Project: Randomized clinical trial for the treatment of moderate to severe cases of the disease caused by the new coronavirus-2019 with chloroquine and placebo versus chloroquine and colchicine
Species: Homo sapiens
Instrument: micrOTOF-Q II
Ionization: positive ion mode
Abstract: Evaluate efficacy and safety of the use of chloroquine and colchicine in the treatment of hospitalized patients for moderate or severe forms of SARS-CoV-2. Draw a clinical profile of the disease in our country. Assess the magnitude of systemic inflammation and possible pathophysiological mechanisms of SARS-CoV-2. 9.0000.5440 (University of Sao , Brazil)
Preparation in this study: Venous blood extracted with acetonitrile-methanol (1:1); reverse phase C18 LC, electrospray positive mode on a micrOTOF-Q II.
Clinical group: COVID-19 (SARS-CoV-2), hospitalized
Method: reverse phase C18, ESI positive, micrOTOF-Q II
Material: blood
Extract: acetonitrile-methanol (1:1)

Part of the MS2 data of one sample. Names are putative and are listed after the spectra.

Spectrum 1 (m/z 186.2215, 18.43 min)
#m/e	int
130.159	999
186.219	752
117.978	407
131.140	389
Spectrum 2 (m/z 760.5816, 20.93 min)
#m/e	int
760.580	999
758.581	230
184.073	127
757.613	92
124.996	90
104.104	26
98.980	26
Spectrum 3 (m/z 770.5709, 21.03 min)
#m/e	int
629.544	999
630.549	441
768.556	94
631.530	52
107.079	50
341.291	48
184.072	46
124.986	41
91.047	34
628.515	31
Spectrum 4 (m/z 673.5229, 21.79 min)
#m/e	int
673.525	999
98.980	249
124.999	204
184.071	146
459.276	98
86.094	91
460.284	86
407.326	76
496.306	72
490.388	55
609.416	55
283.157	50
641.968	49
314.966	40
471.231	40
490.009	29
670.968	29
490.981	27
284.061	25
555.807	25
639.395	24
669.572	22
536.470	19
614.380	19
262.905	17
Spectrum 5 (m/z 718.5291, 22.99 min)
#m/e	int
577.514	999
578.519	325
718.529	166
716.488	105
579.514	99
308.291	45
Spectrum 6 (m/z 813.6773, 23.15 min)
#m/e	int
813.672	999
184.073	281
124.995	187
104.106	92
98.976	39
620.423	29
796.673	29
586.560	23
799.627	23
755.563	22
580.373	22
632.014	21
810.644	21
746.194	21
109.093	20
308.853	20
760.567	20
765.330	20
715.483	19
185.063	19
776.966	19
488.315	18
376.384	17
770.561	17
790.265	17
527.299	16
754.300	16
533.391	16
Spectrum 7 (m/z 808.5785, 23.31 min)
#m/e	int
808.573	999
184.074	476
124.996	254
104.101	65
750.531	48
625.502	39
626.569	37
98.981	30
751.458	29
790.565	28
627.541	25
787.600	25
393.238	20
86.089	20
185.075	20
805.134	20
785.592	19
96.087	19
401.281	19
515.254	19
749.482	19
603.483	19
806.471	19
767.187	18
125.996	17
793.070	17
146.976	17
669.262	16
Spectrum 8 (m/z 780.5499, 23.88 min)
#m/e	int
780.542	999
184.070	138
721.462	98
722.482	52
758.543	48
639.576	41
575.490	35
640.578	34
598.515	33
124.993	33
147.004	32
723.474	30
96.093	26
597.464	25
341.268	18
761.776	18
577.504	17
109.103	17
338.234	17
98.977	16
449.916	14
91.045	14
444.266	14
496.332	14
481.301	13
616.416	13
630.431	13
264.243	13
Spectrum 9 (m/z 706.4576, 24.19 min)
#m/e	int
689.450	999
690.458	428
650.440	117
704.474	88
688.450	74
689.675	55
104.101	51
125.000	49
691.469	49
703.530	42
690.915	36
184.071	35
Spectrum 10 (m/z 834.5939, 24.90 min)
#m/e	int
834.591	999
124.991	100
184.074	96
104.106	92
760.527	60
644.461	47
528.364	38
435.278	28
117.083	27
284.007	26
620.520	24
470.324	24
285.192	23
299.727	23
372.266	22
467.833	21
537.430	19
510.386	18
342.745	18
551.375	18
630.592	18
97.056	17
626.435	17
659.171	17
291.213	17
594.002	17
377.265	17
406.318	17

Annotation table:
1 (186.2215): Ion formula C12H28N+; adduct and structure open. Class: Organonitrogen compounds.
Peak assignments: 130.159: C8H20N+; 186.219: C12H28N+ precursor
2 (760.5816): PC 34:1, C42H82NO8P, [M+H]+; phosphatidylcholine by its class-specific fragments.
Peak assignments: 184.073: C5H15NO4P+; 760.580: C42H83NO8P+ precursor
3 (770.5709): phosphatidylethanolamine; PE 38:3; C43H80NO8P; [M+H]+.
Peak assignments: 629.544: C41H73O4+; 631.530: C40H71O5+
4 (673.5229): Fragments are those of a sphingomyelin. Mass fits SM 32:2;O2, C37H73N2O6P, as [M+H]+.
Peak assignments: 460.284: C23H43NO6P+; 673.525: C37H74N2O6P+ precursor
5 (718.5291): Ion formula C39H77NO8P+; adduct and structure open. Class: Glycerophospholipids. Confidence 1.00.
Peak assignments: 308.291: C20H38NO+; 577.514: C37H69O4+; 579.514: C33H72O5P+; 718.529: C39H77NO8P+ precursor
6 (813.6773): SM 42:2;O2, C47H93N2O6P, [M+H]+; sphingomyelin by its class-specific fragments.
Peak assignments: 104.106: C5H14NO+; 488.315: C25H47NO6P+; 533.391: C29H58O6P+
7 (808.5785): Ion formula C44H84NNaO8P+; adduct and structure open. Another ion of the same compound would help confirm this. Confidence 0.98.
Peak assignments: 750.531: C41H78NNaO7P+; 790.565: C44H82NNaO7P+; 808.573: C44H84NNaO8P+ precursor
8 (780.5499): phosphatidylcholine; PC 36:5; C44H78NO8P; [M+H]+.
Peak assignments: 147.004: CH8O6P+; 338.234: C19H32NO4+; 341.268: C20H37O4+; 444.266: C19H43NO8P+; 780.542: C44H79NO8P+ precursor
9 (706.4576): C35H58F2N9O4+ fits the precursor and fragments; [M+H]+ of C35H57F2N9O4. Structure not assigned.
Peak assignments: 688.450: C35H56F2N9O3+
10 (834.5939): [M+H]+ of PC 40:6, C48H84NO8P (rule-based lipid annotation).
Peak assignments: 104.106: C5H14NO+; 291.213: C15H31O5+; 377.265: C23H37O4+; 644.461: C35H67NO7P+; 760.527: C44H75NO7P+; 834.591: C48H85NO8P+ precursor
